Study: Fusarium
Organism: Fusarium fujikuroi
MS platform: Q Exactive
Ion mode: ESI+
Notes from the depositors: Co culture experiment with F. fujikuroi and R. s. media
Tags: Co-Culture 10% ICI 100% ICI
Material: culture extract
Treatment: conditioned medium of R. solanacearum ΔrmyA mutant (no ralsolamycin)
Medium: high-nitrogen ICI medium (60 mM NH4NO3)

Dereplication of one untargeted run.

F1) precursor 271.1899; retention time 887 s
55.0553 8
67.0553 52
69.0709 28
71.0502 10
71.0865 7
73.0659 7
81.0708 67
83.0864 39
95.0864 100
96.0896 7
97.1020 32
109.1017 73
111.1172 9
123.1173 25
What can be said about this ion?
Level 4: C15H26O4 | [M+H]+.
Annotated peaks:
  m/z 123.1173 C9H15+
  m/z 111.1172 C8H15+
  m/z 109.1017 C8H13+
  m/z 97.1020 C7H13+
  m/z 95.0864 C7H11+
  m/z 83.0864 C6H11+
  m/z 81.0708 C6H9+
  m/z 73.0659 C4H9O+
  m/z 71.0865 C5H11+
  m/z 71.0502 C4H7O+
  m/z 69.0709 C5H9+
  m/z 67.0553 C5H7+
  m/z 55.0553 C4H7+

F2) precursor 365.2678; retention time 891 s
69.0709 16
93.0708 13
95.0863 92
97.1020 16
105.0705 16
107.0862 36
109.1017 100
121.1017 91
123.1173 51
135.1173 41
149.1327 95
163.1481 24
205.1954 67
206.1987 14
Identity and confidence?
Ion C22H37O4+, likely [M+H]+ of C22H36O4; structure open. Class: Prenol lipids. Confidence 0.96.
Annotated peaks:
  m/z 205.1954 C15H25+
  m/z 163.1481 C12H19+
  m/z 149.1327 C11H17+
  m/z 135.1173 C10H15+
  m/z 123.1173 C9H15+
  m/z 121.1017 C9H13+
  m/z 109.1017 C8H13+
  m/z 107.0862 C8H11+
  m/z 105.0705 C8H9+
  m/z 97.1020 C7H13+
  m/z 95.0863 C7H11+
  m/z 93.0708 C7H9+
  m/z 69.0709 C5H9+

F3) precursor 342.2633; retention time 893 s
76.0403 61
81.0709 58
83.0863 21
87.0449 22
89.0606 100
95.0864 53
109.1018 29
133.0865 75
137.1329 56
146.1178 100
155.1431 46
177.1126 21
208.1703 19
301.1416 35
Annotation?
Composition C19H36NO4+; not identified further. Confidence 0.99.
Annotated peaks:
  m/z 208.1703 C13H22NO+
  m/z 155.1431 C10H19O+
  m/z 146.1178 C7H16NO2+
  m/z 137.1329 C10H17+
  m/z 109.1018 C8H13+
  m/z 95.0864 C7H11+
  m/z 87.0449 C4H7O2+
  m/z 83.0863 C6H11+
  m/z 81.0709 C6H9+
  m/z 76.0403 C2H6NO2+

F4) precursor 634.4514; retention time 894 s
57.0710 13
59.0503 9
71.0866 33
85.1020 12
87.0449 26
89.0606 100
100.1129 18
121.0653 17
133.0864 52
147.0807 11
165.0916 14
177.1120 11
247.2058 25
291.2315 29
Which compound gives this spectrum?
Composition C33H64NO10+; not identified further. Confidence 1.00.
Annotated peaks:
  m/z 291.2315 C19H31O2+
  m/z 247.2058 C17H27O+
  m/z 177.1120 C8H17O4+
  m/z 165.0916 C10H13O2+
  m/z 147.0807 C10H11O+
  m/z 133.0864 C6H13O3+
  m/z 121.0653 C8H9O+
  m/z 89.0606 C4H9O2+
  m/z 87.0449 C4H7O2+
  m/z 85.1020 C6H13+
  m/z 71.0866 C5H11+
  m/z 59.0503 C3H7O+
  m/z 57.0710 C4H9+

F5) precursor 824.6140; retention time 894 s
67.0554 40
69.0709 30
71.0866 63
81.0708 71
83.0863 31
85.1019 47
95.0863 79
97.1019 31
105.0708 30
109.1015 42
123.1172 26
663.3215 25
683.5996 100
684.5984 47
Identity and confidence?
Composition C47H87NO8P+; not identified further. Class: Glycerophospholipids. Confidence 0.99.
Annotated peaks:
  m/z 684.5984 C44H78NO4+
  m/z 683.5996 C45H79O4+
  m/z 123.1172 C9H15+
  m/z 109.1015 C8H13+
  m/z 105.0708 C8H9+
  m/z 97.1019 C7H13+
  m/z 95.0863 C7H11+
  m/z 85.1019 C6H13+
  m/z 83.0863 C6H11+
  m/z 81.0708 C6H9+
  m/z 71.0866 C5H11+
  m/z 69.0709 C5H9+
  m/z 67.0554 C5H7+

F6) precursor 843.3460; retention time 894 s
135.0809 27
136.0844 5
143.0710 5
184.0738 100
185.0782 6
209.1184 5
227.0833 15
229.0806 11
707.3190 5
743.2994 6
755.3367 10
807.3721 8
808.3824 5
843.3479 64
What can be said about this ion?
No confident match or formula.

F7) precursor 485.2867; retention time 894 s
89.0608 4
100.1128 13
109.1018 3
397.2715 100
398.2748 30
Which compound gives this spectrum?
Not annotated.

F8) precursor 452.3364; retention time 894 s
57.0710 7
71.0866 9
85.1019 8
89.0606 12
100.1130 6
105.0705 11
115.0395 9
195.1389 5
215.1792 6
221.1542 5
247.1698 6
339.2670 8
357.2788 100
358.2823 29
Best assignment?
Composition C26H46NO5+; not identified further. Class: Steroids and steroid derivatives. Confidence 0.99.
Annotated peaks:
  m/z 357.2788 C24H37O2+ loss of C2H9NO3
  m/z 247.1698 C16H23O2+
  m/z 221.1542 C14H21O2+
  m/z 215.1792 C16H23+
  m/z 195.1389 C12H19O2+
  m/z 115.0395 C5H7O3+
  m/z 105.0705 C8H9+
  m/z 85.1019 C6H13+
  m/z 71.0866 C5H11+
  m/z 57.0710 C4H9+

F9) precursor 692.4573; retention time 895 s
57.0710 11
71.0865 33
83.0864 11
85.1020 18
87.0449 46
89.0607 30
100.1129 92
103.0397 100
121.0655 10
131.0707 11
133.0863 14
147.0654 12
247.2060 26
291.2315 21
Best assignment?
Composition C35H66NO12+; not identified further. Confidence 0.99.
Annotated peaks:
  m/z 291.2315 C19H31O2+
  m/z 247.2060 C17H27O+
  m/z 147.0654 C6H11O4+
  m/z 133.0863 C6H13O3+
  m/z 131.0707 C6H11O3+
  m/z 121.0655 C8H9O+
  m/z 103.0397 C4H7O3+
  m/z 89.0607 C4H9O2+
  m/z 87.0449 C4H7O2+
  m/z 85.1020 C6H13+
  m/z 83.0864 C6H11+
  m/z 71.0865 C5H11+
  m/z 57.0710 C4H9+

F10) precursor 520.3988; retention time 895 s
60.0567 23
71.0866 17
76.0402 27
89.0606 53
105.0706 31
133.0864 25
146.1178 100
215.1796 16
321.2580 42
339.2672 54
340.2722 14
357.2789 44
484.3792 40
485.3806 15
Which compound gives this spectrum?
Ion C31H54NO5+, likely [M+H]+ of C31H53NO5; structure open. Class: Steroids and steroid derivatives. Confidence 0.97.
Annotated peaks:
  m/z 484.3792 C31H50NO3+ loss of 2 H2O
  m/z 357.2789 C24H37O2+
  m/z 215.1796 C16H23+
  m/z 146.1178 C7H16NO2+
  m/z 105.0706 C8H9+
  m/z 76.0402 C2H6NO2+
  m/z 71.0866 C5H11+

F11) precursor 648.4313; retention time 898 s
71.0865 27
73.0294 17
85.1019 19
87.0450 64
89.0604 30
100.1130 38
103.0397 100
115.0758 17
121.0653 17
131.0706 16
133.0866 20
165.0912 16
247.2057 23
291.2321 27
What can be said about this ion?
Composition C33H62NO11+; not identified further. Confidence 1.00.
Annotated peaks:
  m/z 291.2321 C19H31O2+
  m/z 247.2057 C17H27O+
  m/z 165.0912 C10H13O2+
  m/z 133.0866 C6H13O3+
  m/z 131.0706 C6H11O3+
  m/z 121.0653 C8H9O+
  m/z 115.0758 C6H11O2+
  m/z 103.0397 C4H7O3+
  m/z 89.0604 C4H9O2+
  m/z 87.0450 C4H7O2+
  m/z 85.1019 C6H13+
  m/z 73.0294 C3H5O2+
  m/z 71.0865 C5H11+

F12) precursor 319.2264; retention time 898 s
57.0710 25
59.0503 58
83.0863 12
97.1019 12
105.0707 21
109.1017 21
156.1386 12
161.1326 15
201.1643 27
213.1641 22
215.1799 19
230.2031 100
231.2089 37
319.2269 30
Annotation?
Composition C20H31O3+; not identified further. Confidence 1.00.
Annotated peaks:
  m/z 319.2269 C20H31O3+ (precursor)
  m/z 230.2031 C17H26+•
  m/z 215.1799 C16H23+
  m/z 213.1641 C16H21+
  m/z 201.1643 C15H21+
  m/z 161.1326 C12H17+
  m/z 109.1017 C8H13+
  m/z 105.0707 C8H9+
  m/z 97.1019 C7H13+
  m/z 83.0863 C6H11+
  m/z 59.0503 C3H7O+
  m/z 57.0710 C4H9+

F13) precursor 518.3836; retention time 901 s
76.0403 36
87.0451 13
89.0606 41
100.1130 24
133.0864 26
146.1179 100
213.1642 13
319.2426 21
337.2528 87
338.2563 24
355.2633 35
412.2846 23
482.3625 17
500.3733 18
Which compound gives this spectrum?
Ion C31H52NO5+, likely [M+H]+ of C31H51NO5; structure open. Class: Steroids and steroid derivatives. Confidence 0.92.
Annotated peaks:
  m/z 500.3733 C31H50NO4+ loss of H2O
  m/z 482.3625 C31H48NO3+ loss of 2 H2O
  m/z 355.2633 C24H35O2+
  m/z 213.1642 C16H21+
  m/z 146.1179 C7H16NO2+
  m/z 100.1130 C6H14N+
  m/z 87.0451 C4H7O2+
  m/z 76.0403 C2H6NO2+

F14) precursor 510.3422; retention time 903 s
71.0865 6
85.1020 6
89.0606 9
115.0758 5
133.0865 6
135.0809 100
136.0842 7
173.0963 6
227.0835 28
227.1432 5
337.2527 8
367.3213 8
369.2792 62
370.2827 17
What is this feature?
Ion C28H48NO7+, likely [M+NH4]+ of C28H44O7; structure open. Class: Steroids and steroid derivatives. Confidence 0.96.
Annotated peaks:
  m/z 369.2792 C25H37O2+
  m/z 367.3213 C23H43O3+
  m/z 227.1432 C16H19O+
  m/z 173.0963 C12H13O+
  m/z 135.0809 C9H11O+
  m/z 115.0758 C6H11O2+
  m/z 85.1020 C6H13+
  m/z 71.0865 C5H11+

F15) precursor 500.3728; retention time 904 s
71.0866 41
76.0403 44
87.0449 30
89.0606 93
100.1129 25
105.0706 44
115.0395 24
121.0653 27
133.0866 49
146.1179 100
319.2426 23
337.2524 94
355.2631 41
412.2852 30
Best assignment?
Composition C31H50NO4+; not identified further. This ion alone may not settle the call. Confidence 0.92.
Annotated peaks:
  m/z 412.2852 C26H38NO3+ loss of C5H12O
  m/z 355.2631 C24H35O2+
  m/z 337.2524 C24H33O+
  m/z 146.1179 C7H16NO2+
  m/z 121.0653 C8H9O+
  m/z 115.0395 C5H7O3+
  m/z 105.0706 C8H9+
  m/z 100.1129 C6H14N+
  m/z 87.0449 C4H7O2+
  m/z 76.0403 C2H6NO2+
  m/z 71.0866 C5H11+

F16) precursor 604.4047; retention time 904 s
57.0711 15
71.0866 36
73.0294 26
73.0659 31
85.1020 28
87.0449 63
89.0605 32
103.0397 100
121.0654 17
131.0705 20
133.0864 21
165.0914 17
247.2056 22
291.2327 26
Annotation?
Composition C31H58NO10+; not identified further. Confidence 1.00.
Annotated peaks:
  m/z 291.2327 C19H31O2+
  m/z 247.2056 C17H27O+
  m/z 165.0914 C10H13O2+
  m/z 133.0864 C6H13O3+
  m/z 131.0705 C6H11O3+
  m/z 121.0654 C8H9O+
  m/z 103.0397 C4H7O3+
  m/z 89.0605 C4H9O2+
  m/z 87.0449 C4H7O2+
  m/z 85.1020 C6H13+
  m/z 73.0659 C4H9O+
  m/z 73.0294 C3H5O2+
  m/z 71.0866 C5H11+
  m/z 57.0711 C4H9+

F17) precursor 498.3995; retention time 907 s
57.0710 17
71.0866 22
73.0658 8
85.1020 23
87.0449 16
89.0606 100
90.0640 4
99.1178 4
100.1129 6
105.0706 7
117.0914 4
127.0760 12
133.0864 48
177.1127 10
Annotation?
Ion C25H56NO8+, likely [M+NH4]+ of C25H52O8; structure open. Class: Organooxygen compounds. Confidence 0.95.
Possible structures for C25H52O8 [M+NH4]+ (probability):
  CCCCCCCCCCCOCCOCCOCCOCCOCCOCCOCCO 0.47
  none of these 0.53
Annotated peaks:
  m/z 177.1127 C8H17O4+
  m/z 133.0864 C6H13O3+
  m/z 127.0760 C7H11O2+
  m/z 117.0914 C6H13O2+
  m/z 105.0706 C8H9+
  m/z 89.0606 C4H9O2+
  m/z 87.0449 C4H7O2+
  m/z 85.1020 C6H13+
  m/z 73.0658 C4H9O+
  m/z 71.0866 C5H11+
  m/z 57.0710 C4H9+

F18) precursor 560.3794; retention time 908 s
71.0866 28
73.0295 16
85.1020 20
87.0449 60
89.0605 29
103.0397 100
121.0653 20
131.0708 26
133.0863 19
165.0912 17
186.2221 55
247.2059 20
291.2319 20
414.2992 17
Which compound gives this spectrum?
Composition C29H54NO9+; not identified further. Confidence 0.91.
Annotated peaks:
  m/z 291.2319 C19H31O2+
  m/z 247.2059 C17H27O+
  m/z 186.2221 C12H28N+
  m/z 165.0912 C10H13O2+
  m/z 133.0863 C6H13O3+
  m/z 131.0708 C6H11O3+
  m/z 121.0653 C8H9O+
  m/z 103.0397 C4H7O3+
  m/z 89.0605 C4H9O2+
  m/z 87.0449 C4H7O2+
  m/z 85.1020 C6H13+
  m/z 73.0295 C3H5O2+
  m/z 71.0866 C5H11+

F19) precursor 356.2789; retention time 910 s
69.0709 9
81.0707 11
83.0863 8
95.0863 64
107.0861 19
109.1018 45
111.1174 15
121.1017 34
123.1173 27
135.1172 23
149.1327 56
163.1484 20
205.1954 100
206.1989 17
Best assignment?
Ion C20H38NO4+, likely [M+NH4]+ of C20H34O4; structure open. Class: Prenol lipids. Confidence 0.97.
Annotated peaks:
  m/z 205.1954 C15H25+
  m/z 163.1484 C12H19+
  m/z 149.1327 C11H17+
  m/z 135.1172 C10H15+
  m/z 123.1173 C9H15+
  m/z 121.1017 C9H13+
  m/z 111.1174 C8H15+
  m/z 109.1018 C8H13+
  m/z 107.0861 C8H11+
  m/z 95.0863 C7H11+
  m/z 83.0863 C6H11+
  m/z 81.0707 C6H9+
  m/z 69.0709 C5H9+

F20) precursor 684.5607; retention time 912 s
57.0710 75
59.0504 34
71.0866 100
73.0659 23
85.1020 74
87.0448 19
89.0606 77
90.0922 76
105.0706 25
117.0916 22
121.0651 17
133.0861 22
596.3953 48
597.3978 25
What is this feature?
Composition C36H78NO10+; not identified further. Class: Organooxygen compounds. Confidence 1.00.
Annotated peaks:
  m/z 121.0651 C8H9O+
  m/z 117.0916 C6H13O2+
  m/z 105.0706 C8H9+
  m/z 87.0448 C4H7O2+
  m/z 85.1020 C6H13+
  m/z 73.0659 C4H9O+
  m/z 71.0866 C5H11+
  m/z 59.0504 C3H7O+
  m/z 57.0710 C4H9+

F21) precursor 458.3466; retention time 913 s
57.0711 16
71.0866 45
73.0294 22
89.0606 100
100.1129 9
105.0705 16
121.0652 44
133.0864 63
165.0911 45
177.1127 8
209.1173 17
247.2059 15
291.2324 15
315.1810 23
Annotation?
Composition C25H48NO6+; not identified further. Confidence 1.00.
Annotated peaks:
  m/z 315.1810 C16H27O6+
  m/z 247.2059 C17H27O+
  m/z 209.1173 C12H17O3+
  m/z 165.0911 C10H13O2+
  m/z 121.0652 C8H9O+
  m/z 105.0705 C8H9+
  m/z 73.0294 C3H5O2+
  m/z 71.0866 C5H11+
  m/z 57.0711 C4H9+

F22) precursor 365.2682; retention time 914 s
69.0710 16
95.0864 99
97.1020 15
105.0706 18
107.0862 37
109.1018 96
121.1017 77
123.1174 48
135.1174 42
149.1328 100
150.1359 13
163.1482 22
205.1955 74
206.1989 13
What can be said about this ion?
Ion C22H37O4+, likely [M+H]+ of C22H36O4; structure open. Confidence 0.96.
Annotated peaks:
  m/z 205.1955 C15H25+
  m/z 163.1482 C12H19+
  m/z 149.1328 C11H17+
  m/z 135.1174 C10H15+
  m/z 123.1174 C9H15+
  m/z 121.1017 C9H13+
  m/z 109.1018 C8H13+
  m/z 107.0862 C8H11+
  m/z 105.0706 C8H9+
  m/z 97.1020 C7H13+
  m/z 95.0864 C7H11+
  m/z 69.0710 C5H9+

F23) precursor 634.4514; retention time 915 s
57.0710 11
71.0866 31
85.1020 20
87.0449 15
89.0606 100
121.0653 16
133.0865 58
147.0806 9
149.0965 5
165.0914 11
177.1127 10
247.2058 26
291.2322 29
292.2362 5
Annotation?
Nonoxynol-9, C33H60O10, [M+NH4]+, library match (level 2). SMILES CCCCCCCCCc1ccc(OCCOCCOCCOCCOCCOCCOCCOCCOCCO)cc1 Regioisomers cannot be ruled out by MS2. Belongs to Benzenoids > Phenol ethers.
Annotated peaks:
  m/z 291.2322 C19H31O2+ (*CCOCCOc1ccc(CCCCCCCCC)cc1)
  m/z 247.2058 C17H27O+ (*CCOc1ccc(CCCCCCCCC)cc1)
  m/z 177.1127 C8H17O4+ (*CCOCCOCCOCCO)
  m/z 165.0914 C10H13O2+
  m/z 149.0965 C10H13O+
  m/z 147.0806 C10H11O+
  m/z 133.0865 C6H13O3+ (*CCOCCOCCO)
  m/z 121.0653 C8H9O+
  m/z 89.0606 C4H9O2+ (*CCOCCO)
  m/z 87.0449 C4H7O2+
  m/z 85.1020 C6H13+ (*CCCCCC)
  m/z 71.0866 C5H11+ (*CCCCC)
  m/z 57.0710 C4H9+ (*CCCC)

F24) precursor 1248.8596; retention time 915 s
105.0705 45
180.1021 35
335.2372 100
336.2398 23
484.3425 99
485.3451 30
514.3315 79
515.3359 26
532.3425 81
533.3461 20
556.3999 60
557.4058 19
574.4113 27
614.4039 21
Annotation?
Not annotated.

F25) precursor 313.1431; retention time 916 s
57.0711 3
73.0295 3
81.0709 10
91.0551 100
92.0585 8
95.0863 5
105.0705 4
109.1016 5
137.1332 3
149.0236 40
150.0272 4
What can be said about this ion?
Composition C19H21O4+; not identified further. Class: Benzene and substituted derivatives. Confidence 1.00.
Annotated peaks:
  m/z 149.0236 C8H5O3+
  m/z 109.1016 C8H13+
  m/z 105.0705 C8H9+
  m/z 95.0863 C7H11+
  m/z 91.0551 C7H7+
  m/z 81.0709 C6H9+

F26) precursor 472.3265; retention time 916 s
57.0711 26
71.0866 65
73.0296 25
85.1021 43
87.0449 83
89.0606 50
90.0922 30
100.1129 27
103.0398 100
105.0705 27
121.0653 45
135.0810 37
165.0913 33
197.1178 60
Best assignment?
Composition C25H46NO7+; not identified further. Confidence 0.96.
Annotated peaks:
  m/z 197.1178 C11H17O3+
  m/z 165.0913 C10H13O2+
  m/z 135.0810 C9H11O+
  m/z 121.0653 C8H9O+
  m/z 105.0705 C8H9+
  m/z 103.0398 C4H7O3+
  m/z 87.0449 C4H7O2+
  m/z 85.1021 C6H13+
  m/z 73.0296 C3H5O2+
  m/z 71.0866 C5H11+
  m/z 57.0711 C4H9+

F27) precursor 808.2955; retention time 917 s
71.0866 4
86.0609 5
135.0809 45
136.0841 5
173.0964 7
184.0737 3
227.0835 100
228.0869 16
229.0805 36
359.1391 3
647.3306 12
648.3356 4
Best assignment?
Unknown.

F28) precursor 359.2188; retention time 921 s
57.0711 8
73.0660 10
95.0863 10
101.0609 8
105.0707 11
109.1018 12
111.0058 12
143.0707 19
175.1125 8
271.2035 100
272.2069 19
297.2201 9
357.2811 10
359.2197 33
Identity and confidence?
Ion C20H32NaO4+, likely [M+Na]+ of C20H32O4; structure open. Confidence 0.96.
Annotated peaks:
  m/z 359.2197 C20H32NaO4+ (precursor)
  m/z 297.2201 C19H30NaO+ loss of CH2O3
  m/z 271.2035 C17H28NaO+ loss of C3H4O3
  m/z 175.1125 C12H15O+
  m/z 111.0058 C3H4NaO3+
  m/z 109.1018 C8H13+
  m/z 105.0707 C8H9+
  m/z 101.0609 C5H9O2+
  m/z 95.0863 C7H11+
  m/z 73.0660 C4H9O+
  m/z 57.0711 C4H9+

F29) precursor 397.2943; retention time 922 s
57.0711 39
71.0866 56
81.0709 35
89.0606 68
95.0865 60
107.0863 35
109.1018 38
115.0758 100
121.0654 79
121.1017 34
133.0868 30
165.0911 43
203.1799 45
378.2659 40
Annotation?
Ion C23H41O5+, likely [M+H]+ of C23H40O5; structure open. Confidence 0.96.
Possible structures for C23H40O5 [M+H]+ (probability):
  nonoxynol 4, CCCCCCCCCc1ccc(OCCOCCOCCOCCO)cc1 0.47
  CCCCCCC(C)(C)c1ccc(OCCOCCOCCOCCO)cc1 0.05
  none of these 0.48
Annotated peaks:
  m/z 203.1799 C15H23+
  m/z 165.0911 C10H13O2+
  m/z 121.1017 C9H13+
  m/z 121.0654 C8H9O+
  m/z 115.0758 C6H11O2+
  m/z 109.1018 C8H13+
  m/z 107.0863 C8H11+
  m/z 95.0865 C7H11+
  m/z 81.0709 C6H9+
  m/z 71.0866 C5H11+
  m/z 57.0711 C4H9+

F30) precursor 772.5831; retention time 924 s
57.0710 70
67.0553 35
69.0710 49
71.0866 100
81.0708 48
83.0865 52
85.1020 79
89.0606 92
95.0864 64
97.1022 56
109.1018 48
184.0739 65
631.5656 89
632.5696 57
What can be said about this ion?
Composition C43H83NO8P+; not identified further. Class: Glycerophospholipids. Confidence 0.92.
Annotated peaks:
  m/z 631.5656 C41H75O4+
  m/z 184.0739 C5H15NO4P+
  m/z 109.1018 C8H13+
  m/z 97.1022 C7H13+
  m/z 95.0864 C7H11+
  m/z 85.1020 C6H13+
  m/z 83.0865 C6H11+
  m/z 81.0708 C6H9+
  m/z 71.0866 C5H11+
  m/z 69.0710 C5H9+
  m/z 67.0553 C5H7+
  m/z 57.0710 C4H9+
